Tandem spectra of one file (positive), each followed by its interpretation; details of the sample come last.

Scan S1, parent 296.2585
{57.070, 35} = C4H9+
{67.055, 43} = C5H7+
{69.070, 19} = C5H9+
{71.049, 19} = C4H7O+
{81.070, 85} = C6H9+
{83.086, 29} = C6H11+
{85.065, 26} = C5H9O+
{90.977, 19}
{93.070, 16} = C7H9+
{95.086, 95} = C7H11+
{97.101, 20} = C7H13+
{107.086, 14} = C8H11+
{109.101, 72} = C8H13+
{121.101, 27} = C9H13+
{123.117, 41} = C9H15+
{135.117, 15} = C10H15+
{149.133, 17} = C11H17+
{243.211, 18} = C18H27+
{261.221, 22} = C18H29O+
{279.232, 100} = C18H31O2+
{280.235, 31}
{296.259, 22} = C18H34NO2+ precursor
Result: The ion is C18H34NO2+. Confidence 0.99. Elutes at 5.2 min.

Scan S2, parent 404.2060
{69.034, 11} = C4H5O+
{81.034, 2}
{83.049, 5} = C5H7O+
{93.070, 7} = C7H9+
{95.049, 2}
{99.044, 2}
{105.070, 100} = C8H9+
{106.073, 7}
{111.044, 5} = C6H7O2+
{113.060, 5} = C6H9O2+
{119.049, 54} = C8H7O+
{120.053, 9}
{121.065, 45} = C8H9O+
{122.068, 5}
{129.055, 7} = C6H9O3+
{137.060, 2}
{147.065, 6} = C6H11O4+
{267.122, 4}
Result: Ion C22H30NO6+, likely [M+NH4]+ of C22H26O6; structure open. Confidence 0.96. Elutes at 4.3 min.
Ranked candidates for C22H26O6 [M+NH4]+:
- Cc1ccc(C2OC3COC(c4ccc(C)cc4)OC3C(C(O)CO)O2)cc1, p=0.38
- Cc1ccc(C2OCC(C(O)C(O)C3COC(c4ccc(C)cc4)O3)O2)cc1, p=0.07
- Cc1ccccc1C1OC2COC(c3ccccc3C)OC2C(C(O)CO)O1, p=0.04
- Cc1ccc(C2OCC(C3OC(c4ccc(C)cc4)OC3C(O)CO)O2)cc1, p=0.04
- Cc1cccc(C2OC3COC(c4cccc(C)c4)OC3C(C(O)CO)O2)c1, p=0.03
- none of these, p=0.44

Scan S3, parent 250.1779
{51.984, 6}
{57.070, 7} = C4H9+
{62.045, 6}
{71.086, 12} = C5H11+
{77.095, 6}
{80.948, 11}
{85.101, 10} = C6H13+
{89.060, 23}
{90.977, 8}
{95.085, 6} = C7H11+
{107.070, 24}
{134.013, 7}
{137.078, 6}
{165.215, 7}
{210.131, 6}
{250.178, 100} = C13H25NNaO2+ precursor
Result: The ion is C13H25NNaO2+. Another ion of the same compound would help confirm this. Confidence 0.97. Elutes at 5.1 min.

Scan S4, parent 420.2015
{69.034, 8} = C4H5O+
{80.948, 5}
{81.034, 5} = C5H5O+
{83.049, 3}
{90.977, 3}
{91.889, 3}
{111.044, 5} = C6H7O2+
{119.049, 100} = C8H7O+
{120.053, 8}
{129.055, 4} = C6H9O3+
{137.060, 6} = C8H9O2+
{147.065, 3}
{265.107, 10} = C14H17O5+
{266.110, 3}
{283.117, 27} = C14H19O6+
{284.122, 5}
{385.310, 2}
Result: Ion C22H30NO7+, likely [M+NH4]+ of C22H26O7; structure open. Class: Benzene and substituted derivatives. Confidence 0.96. Elutes at 4.2 min.

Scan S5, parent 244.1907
{57.070, 5} = C4H9+
{69.070, 8} = C5H9+
{81.070, 11} = C6H9+
{83.086, 7} = C6H11+
{90.977, 6}
{93.070, 8} = C7H9+
{95.086, 13} = C7H11+
{97.101, 18} = C7H13+
{107.086, 6} = C8H11+
{109.065, 10} = C7H9O+
{109.101, 5} = C8H13+
{121.101, 9} = C9H13+
{122.104, 5}
{133.101, 5} = C10H13+
{161.131, 5}
{163.148, 14} = C12H19+
{169.086, 13}
{180.175, 27} = C12H22N+
{208.170, 12} = C13H22NO+
{226.180, 100} = C13H24NO2+
{227.165, 6} = C13H23O3+
{227.183, 11}
Result: Ion C13H26NO3+, likely [M+H]+ of C13H25NO3; structure open. Class: Fatty Acyls. Confidence 0.94. Elutes at 4.6 min.
Ranked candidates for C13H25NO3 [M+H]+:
- 13-amino-13-oxotridecanoic acid, NC(=O)CCCCCCCCCCCC(=O)O (in silico), p=0.21
- none of these, p=0.79

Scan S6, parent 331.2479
{69.070, 51} = C5H9+
{80.948, 13}
{81.070, 17} = C6H9+
{83.086, 50} = C6H11+
{93.070, 14} = C7H9+
{95.085, 27} = C7H11+
{97.101, 23} = C7H13+
{109.101, 35} = C8H13+
{111.117, 57} = C8H15+
{121.101, 15} = C9H13+
{123.117, 42} = C9H15+
{125.133, 22} = C9H17+
{128.954, 48}
{129.091, 19} = C7H13O2+
{157.122, 24} = C9H17O2+
{165.164, 19} = C12H21+
{175.149, 19} = C13H19+
{193.159, 21}
{211.170, 19} = C13H23O2+
{249.221, 100} = C17H29O+
{250.225, 19}
{267.232, 35} = C17H31O2+
Result: Ion C18H35O5+, likely [M+H]+ of C18H34O5; structure open. Class: Fatty Acyls. Confidence 0.97. Elutes at 4.3 min.
Ranked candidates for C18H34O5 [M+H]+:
- 7-(hydroxymethyl)-2,2,12,12-tetramethyltridecanedioic acid, CC(C)(CCCCC(CO)CCCCC(C)(C)C(=O)O)C(=O)O, p=0.06
- CC(C)(CCCCCC(O)CCCCC(C)(C)C(=O)O)C(=O)O (in silico), p=0.06
- none of these, p=0.88

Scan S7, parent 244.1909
{57.070, 7} = C4H9+
{67.055, 8} = C5H7+
{69.070, 8} = C5H9+
{81.070, 13} = C6H9+
{83.086, 15} = C6H11+
{90.977, 15}
{91.890, 10}
{95.086, 25} = C7H11+
{97.101, 10} = C7H13+
{107.085, 10} = C8H11+
{107.967, 25}
{109.101, 10} = C8H13+
{121.101, 15} = C9H13+
{135.117, 6} = C10H15+
{151.148, 6} = C11H19+
{163.148, 18} = C12H19+
{169.086, 11}
{180.175, 36} = C12H22N+
{208.170, 10} = C13H22NO+
{226.180, 100} = C13H24NO2+
{227.183, 20}
{227.201, 7}
Result: The ion is C13H26NO3+. Confidence 0.99. Elutes at 5.1 min.

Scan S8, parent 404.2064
{55.055, 2}
{57.034, 4}
{69.034, 11} = C4H5O+
{83.049, 6} = C5H7O+
{93.070, 4}
{105.070, 100} = C8H9+
{106.073, 7}
{109.101, 3}
{111.044, 4} = C6H7O2+
{113.060, 2}
{119.049, 10} = C8H7O+
{121.065, 42} = C8H9O+
{122.068, 4}
{123.081, 2}
{129.055, 7} = C6H9O3+
{147.065, 5} = C6H11O4+
{393.432, 2}
Result: The ion is C22H30NO6+. Confidence 1.00. Elutes at 4.6 min.

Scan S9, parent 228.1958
{55.055, 17} = C4H7+
{67.055, 30} = C5H7+
{69.070, 24} = C5H9+
{81.070, 43} = C6H9+
{83.086, 48} = C6H11+
{90.977, 10}
{93.070, 11} = C7H9+
{95.085, 100} = C7H11+
{97.101, 30} = C7H13+
{107.086, 11} = C8H11+
{109.101, 72} = C8H13+
{111.080, 13} = C7H11O+
{119.086, 21} = C9H11+
{133.101, 29} = C10H13+
{137.096, 14}
{147.117, 19} = C11H15+
{151.148, 14} = C11H19+
{175.148, 76} = C13H19+
{176.151, 15}
{193.159, 32} = C13H21O+
{211.170, 12} = C13H23O2+
{228.196, 20} = C13H26NO2+ precursor
Result: The ion is C13H26NO2+. Class: Fatty Acyls. Confidence 1.00. Elutes at 4.0 min.

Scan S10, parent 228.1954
{55.055, 13} = C4H7+
{67.055, 29} = C5H7+
{69.070, 34} = C5H9+
{81.070, 44} = C6H9+
{83.086, 40} = C6H11+
{93.070, 18} = C7H9+
{95.085, 100} = C7H11+
{97.101, 25} = C7H13+
{107.086, 17} = C8H11+
{109.101, 64} = C8H13+
{119.085, 18} = C9H11+
{121.101, 19} = C9H13+
{123.117, 15} = C9H15+
{133.101, 21} = C10H13+
{135.117, 14} = C10H15+
{147.117, 20} = C11H15+
{149.133, 11} = C11H17+
{151.148, 23} = C11H19+
{175.148, 63} = C13H19+
{191.180, 10}
{193.159, 30} = C13H21O+
{228.196, 13} = C13H26NO2+ precursor
Result: The ion is C13H26NO2+. Class: Fatty Acyls. Confidence 1.00. Elutes at 4.9 min.

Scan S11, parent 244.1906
{62.060, 26} = C2H8NO+
{69.070, 20} = C5H9+
{81.070, 27} = C6H9+
{83.086, 22} = C6H11+
{95.086, 31} = C7H11+
{97.101, 14} = C7H13+
{107.086, 13} = C8H11+
{107.967, 8}
{109.101, 22} = C8H13+
{121.101, 26} = C9H13+
{123.117, 16} = C9H15+
{135.117, 16} = C10H15+
{149.133, 13} = C11H17+
{151.148, 21} = C11H19+
{163.148, 15} = C12H19+
{169.086, 12}
{180.175, 45} = C12H22N+
{191.180, 27}
{208.170, 11} = C13H22NO+
{226.180, 100} = C13H24NO2+
{227.184, 15}
{227.201, 19}
Result: Ion C13H26NO3+, likely [M+H]+ of C13H25NO3; structure open. Confidence 0.72. Elutes at 4.9 min.

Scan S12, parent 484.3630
{81.070, 8} = C6H9+
{89.060, 6}
{95.086, 10} = C7H11+
{109.102, 5} = C8H13+
{121.101, 5} = C9H13+
{133.086, 6}
{145.101, 10} = C11H13+
{147.117, 10} = C11H15+
{159.117, 11} = C12H15+
{162.112, 12} = C7H16NO3+
{171.117, 6} = C13H15+
{175.112, 5} = C12H15O+
{187.149, 6} = C14H19+
{199.148, 6} = C15H19+
{213.164, 8} = C16H21+
{253.196, 8} = C19H25+
{285.184, 7}
{297.718, 5}
{395.293, 6}
{413.305, 100} = C27H41O3+
{414.308, 37}
{431.315, 34} = C27H43O4+
Result: Ion C27H50NO6+, likely [M+NH4]+ of C27H46O6; structure open. Class: Steroids and steroid derivatives. Confidence 0.92. Elutes at 4.3 min.
Ranked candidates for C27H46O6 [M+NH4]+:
- CC(CCC(O)C(C)C(=O)O)C1CCC2C3C(O)CC4CC(O)CCC4(C)C3CC(O)C12C, p=0.13
- CC(CCCC(C)(O)C(=O)O)C1CCC2C3C(O)CC4CC(O)CCC4(C)C3CC(O)C12C, p=0.11
- CC(CCC(O)C(C)C(=O)O)C1C(O)CC2C3C(O)CC4CC(O)CCC4(C)C3CCC21C, p=0.03
- none of these, p=0.73

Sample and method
Source: Homo sapiens
Acquired on: Q Exactive
Preparation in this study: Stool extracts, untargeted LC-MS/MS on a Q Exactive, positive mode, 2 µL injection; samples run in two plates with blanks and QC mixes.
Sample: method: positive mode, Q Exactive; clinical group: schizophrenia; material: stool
Title: Schizophrenia and aging study
